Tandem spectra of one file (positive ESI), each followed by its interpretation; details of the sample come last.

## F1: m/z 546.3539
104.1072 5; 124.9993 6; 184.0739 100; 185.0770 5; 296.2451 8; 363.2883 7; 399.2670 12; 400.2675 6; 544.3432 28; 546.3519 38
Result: lysophosphatidylcholine; LPC 20:3; C28H52NO7P; [M+H]+. Elutes at 4.3 min.
Assigned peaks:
- m/z 104.1072 C5H14NO+
- m/z 124.9993 C2H6O4P+
- m/z 184.0739 C12H10NO+
- m/z 363.2883 C23H39O3+
- m/z 546.3519 C28H53NO7P+ (precursor)

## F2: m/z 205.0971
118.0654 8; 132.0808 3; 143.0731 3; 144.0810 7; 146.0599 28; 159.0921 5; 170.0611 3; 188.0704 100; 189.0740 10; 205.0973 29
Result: C11H12N2O2, seen as [M+H]+. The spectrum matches Tryptophan, NC(Cc1c[nH]c2ccccc12)C(=O)O (MSI level 2). The isomer O=C(O)CNCc1c[nH]c2ccccc12 fits about as well. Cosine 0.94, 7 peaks. Elutes at 1.8 min.
Assigned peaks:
- m/z 118.0654 C8H8N+ (C3H5NO2 lost)
- m/z 132.0808 C9H10N+ (C2H3NO2 lost)
- m/z 144.0810 C10H10N+ (CH3NO2 lost)
- m/z 146.0599 C9H8NO+ (C2H5NO lost)
- m/z 188.0704 C11H10NO2+ (NH3 lost)
- m/z 205.0973 C11H13N2O2+ (precursor)

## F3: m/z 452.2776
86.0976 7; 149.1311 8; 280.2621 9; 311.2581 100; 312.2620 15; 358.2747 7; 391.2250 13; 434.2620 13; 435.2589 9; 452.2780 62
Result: [M+H]+ of LPE 16:1, C21H42NO7P (rule-based lipid annotation). Elutes at 3.8 min.
Assigned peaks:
- m/z 149.1311 C11H17+
- m/z 280.2621 C18H34NO+
- m/z 311.2581 C19H35O3+
- m/z 391.2250 C19H36O6P+ (C2H7NO lost)
- m/z 434.2620 C21H41NO6P+ (H2O lost)
- m/z 452.2780 C21H43NO7P+ (precursor)

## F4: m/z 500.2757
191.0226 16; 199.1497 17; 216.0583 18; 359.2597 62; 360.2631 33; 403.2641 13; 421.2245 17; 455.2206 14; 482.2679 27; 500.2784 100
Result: Level 3: LPE 20:5 | C25H42NO7P | [M+H]+. Elutes at 3.8 min.
Assigned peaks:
- m/z 360.2631 C19H39NO3P+
- m/z 455.2206 C23H36O7P+ (C2H7N lost)
- m/z 482.2679 C25H41NO6P+ (H2O lost)
- m/z 500.2784 C25H43NO7P+ (precursor)

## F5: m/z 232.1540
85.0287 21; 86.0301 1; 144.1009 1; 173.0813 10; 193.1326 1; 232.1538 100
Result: Lipid: CAR 4:0 (C11H21NO4, [M+H]+). Elutes at 1.7 min.
Assigned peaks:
- m/z 85.0287 C4H5O2+
- m/z 144.1009 C7H14NO2+ (C4H8O2 lost)
- m/z 173.0813 C8H13O4+ (C3H9N lost)
- m/z 232.1538 C11H22NO4+ (precursor)

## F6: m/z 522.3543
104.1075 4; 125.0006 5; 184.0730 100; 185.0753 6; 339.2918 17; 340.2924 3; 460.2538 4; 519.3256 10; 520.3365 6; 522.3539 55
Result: Level 3: LPC 18:1 | C26H52NO7P | [M+H]+. Elutes at 4.5 min.
Assigned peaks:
- m/z 104.1075 C5H14NO+
- m/z 184.0730 C5H15NO4P+
- m/z 339.2918 C24H37N+•
- m/z 522.3539 C26H53NO7P+ (precursor)

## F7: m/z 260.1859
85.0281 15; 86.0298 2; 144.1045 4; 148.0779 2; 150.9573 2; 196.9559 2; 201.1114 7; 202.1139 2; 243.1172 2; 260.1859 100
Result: The ion is C13H26NO4+. Estimated probability 0.94. Elutes at 2.2 min.
Assigned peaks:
- m/z 85.0281 C4H5O2+
- m/z 201.1114 C10H17O4+ (C3H9N lost)
- m/z 260.1859 C13H26NO4+ (precursor)

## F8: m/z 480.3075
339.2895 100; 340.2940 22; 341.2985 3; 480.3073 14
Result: Fragments are those of a lysophosphatidylethanolamine. Mass fits LPE 18:1, C23H46NO7P, as [M+H]+. Elutes at 4.5 min.
Assigned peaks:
- m/z 339.2895 C21H39O3+
- m/z 480.3073 C23H47NO7P+ (precursor)

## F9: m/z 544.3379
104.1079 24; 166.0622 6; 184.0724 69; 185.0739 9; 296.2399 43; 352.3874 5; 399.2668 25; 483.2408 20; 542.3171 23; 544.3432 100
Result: Fragments are those of a lysophosphatidylcholine. Mass fits LPC 20:4, C28H50NO7P, as [M+H]+. Elutes at 4.3 min.
Assigned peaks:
- m/z 166.0622 C5H13NO3P+
- m/z 184.0724 C5H15NO4P+
- m/z 544.3432 C28H51NO7P+ (precursor)

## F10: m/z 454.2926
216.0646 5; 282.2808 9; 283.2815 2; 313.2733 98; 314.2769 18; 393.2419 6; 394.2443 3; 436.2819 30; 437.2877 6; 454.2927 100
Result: Lipid: LPE 16:0 (C21H44NO7P, [M+H]+). Elutes at 4.3 min.
Assigned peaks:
- m/z 313.2733 C19H37O3+
- m/z 436.2819 C21H43NO6P+ (H2O lost)
- m/z 454.2927 C21H45NO7P+ (precursor)

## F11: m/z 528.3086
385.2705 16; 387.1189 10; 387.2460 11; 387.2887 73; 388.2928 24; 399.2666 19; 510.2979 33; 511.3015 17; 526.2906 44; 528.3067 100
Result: Fragments are those of a lysophosphatidylethanolamine. Mass fits LPE 22:5, C27H46NO7P, as [M+H]+. Elutes at 4.3 min.
Assigned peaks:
- m/z 387.2887 C25H39O3+
- m/z 510.2979 C27H45NO6P+ (H2O lost)
- m/z 511.3015 C27H46NO6P+•
- m/z 528.3067 C27H47NO7P+ (precursor)

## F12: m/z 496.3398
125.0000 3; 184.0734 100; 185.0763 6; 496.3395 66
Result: The ion is C24H51NO7P+. Estimated probability 0.99. Elutes at 4.3 min.
Assigned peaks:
- m/z 184.0734 C5H15NO4P+
- m/z 496.3395 C24H51NO7P+ (precursor)

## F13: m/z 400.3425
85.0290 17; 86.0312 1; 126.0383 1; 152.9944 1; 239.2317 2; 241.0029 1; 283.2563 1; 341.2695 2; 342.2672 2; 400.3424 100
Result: The ion is C23H46NO4+. Estimated probability 0.99. Elutes at 4.8 min.
Assigned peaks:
- m/z 85.0290 C4H5O2+
- m/z 341.2695 C20H37O4+ (C3H9N lost)
- m/z 400.3424 C23H46NO4+ (precursor)

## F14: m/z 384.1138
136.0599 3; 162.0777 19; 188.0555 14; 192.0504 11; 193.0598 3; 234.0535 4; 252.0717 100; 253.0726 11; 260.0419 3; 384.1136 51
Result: [M+H]+ of C14H17N5O8. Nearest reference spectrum S-N6-succinyladenosine, n1cnc(NC(CC(=O)O)C(=O)O)c2ncn(C3OC(CO)C(O)C3O)c12; the fit is partial, so an isomer is as likely. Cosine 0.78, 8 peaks. Elutes at 1.7 min.
Assigned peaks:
- m/z 136.0599 C4H10NO4+
- m/z 162.0777 C7H8N5+
- m/z 252.0717 C9H10N5O4+
- m/z 384.1136 C14H18N5O8+ (precursor)

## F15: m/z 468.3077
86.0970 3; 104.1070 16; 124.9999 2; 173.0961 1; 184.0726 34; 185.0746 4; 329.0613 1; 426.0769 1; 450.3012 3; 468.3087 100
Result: Lipid: LPC 14:0 (C22H46NO7P, [M+H]+). Elutes at 3.7 min.
Assigned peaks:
- m/z 86.0970 C5H12N+
- m/z 104.1070 C5H14NO+
- m/z 124.9999 C2H6O4P+
- m/z 173.0961 C12H13O+
- m/z 184.0726 C5H15NO4P+
- m/z 468.3087 C22H47NO7P+ (precursor)

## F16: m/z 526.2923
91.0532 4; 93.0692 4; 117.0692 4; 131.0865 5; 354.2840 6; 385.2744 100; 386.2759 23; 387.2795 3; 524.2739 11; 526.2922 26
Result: [M+H]+ of LPE 22:6, C27H44NO7P (rule-based lipid annotation). Elutes at 4.0 min.
Assigned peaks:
- m/z 385.2744 C25H37O3+
- m/z 526.2922 C27H45NO7P+ (precursor)

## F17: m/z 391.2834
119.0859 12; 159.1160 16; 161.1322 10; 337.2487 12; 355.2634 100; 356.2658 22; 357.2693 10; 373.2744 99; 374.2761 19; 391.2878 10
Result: C24H40O5, [M+H-H2O]+: cholic acid or an isomer (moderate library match). CC(CCC(=O)O)C1CCC2C3C(O)CC4CC(O)CCC4(C)C3CC(O)C12C. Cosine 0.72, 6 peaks. Elutes at 2.8 min.
Assigned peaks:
- m/z 119.0859 C9H11+
- m/z 159.1160 C12H15+
- m/z 161.1322 C12H17+
- m/z 355.2634 C24H35O2+ (2 H2O lost)
- m/z 373.2744 C24H37O3+ (H2O lost)

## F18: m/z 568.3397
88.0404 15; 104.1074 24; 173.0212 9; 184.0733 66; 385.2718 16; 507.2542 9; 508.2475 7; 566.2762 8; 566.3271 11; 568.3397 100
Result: lysophosphatidylcholine; LPC 22:6; C30H50NO7P; [M+H]+. Elutes at 4.2 min.
Assigned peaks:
- m/z 104.1074 C5H14NO+
- m/z 173.0212 C3H10O6P+
- m/z 184.0733 C5H15NO4P+
- m/z 568.3397 C30H51NO7P+ (precursor)

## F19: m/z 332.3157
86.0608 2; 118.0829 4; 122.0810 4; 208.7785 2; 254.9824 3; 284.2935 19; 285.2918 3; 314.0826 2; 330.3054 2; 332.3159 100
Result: The ion is C19H42NO3+. Estimated probability 0.91. Elutes at 4.0 min.
Assigned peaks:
- m/z 122.0810 C4H12NO3+
- m/z 284.2935 C18H38NO+ (CH4O2 lost)
- m/z 332.3159 C19H42NO3+ (precursor)

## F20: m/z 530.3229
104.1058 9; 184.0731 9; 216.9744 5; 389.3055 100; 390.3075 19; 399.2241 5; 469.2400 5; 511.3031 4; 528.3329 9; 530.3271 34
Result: The ion is C27H49NO7P+. Estimated probability 0.98. Elutes at 4.6 min.
Assigned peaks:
- m/z 104.1058 C5H14NO+
- m/z 184.0731 C5H15NO4P+
- m/z 389.3055 C25H41O3+
- m/z 530.3271 C27H49NO7P+ (precursor)

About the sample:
Organism or sample type: Mus musculus
Instrument: Bruker impact HD (Q-TOF)
Study design: Untargeted metabolomics of maternal and fetal samples from mice at embryonic day 15.5 in a maternal immune stimulation (MIA) pregnancy model.
Run details: time: embryonic day 15.5
Study: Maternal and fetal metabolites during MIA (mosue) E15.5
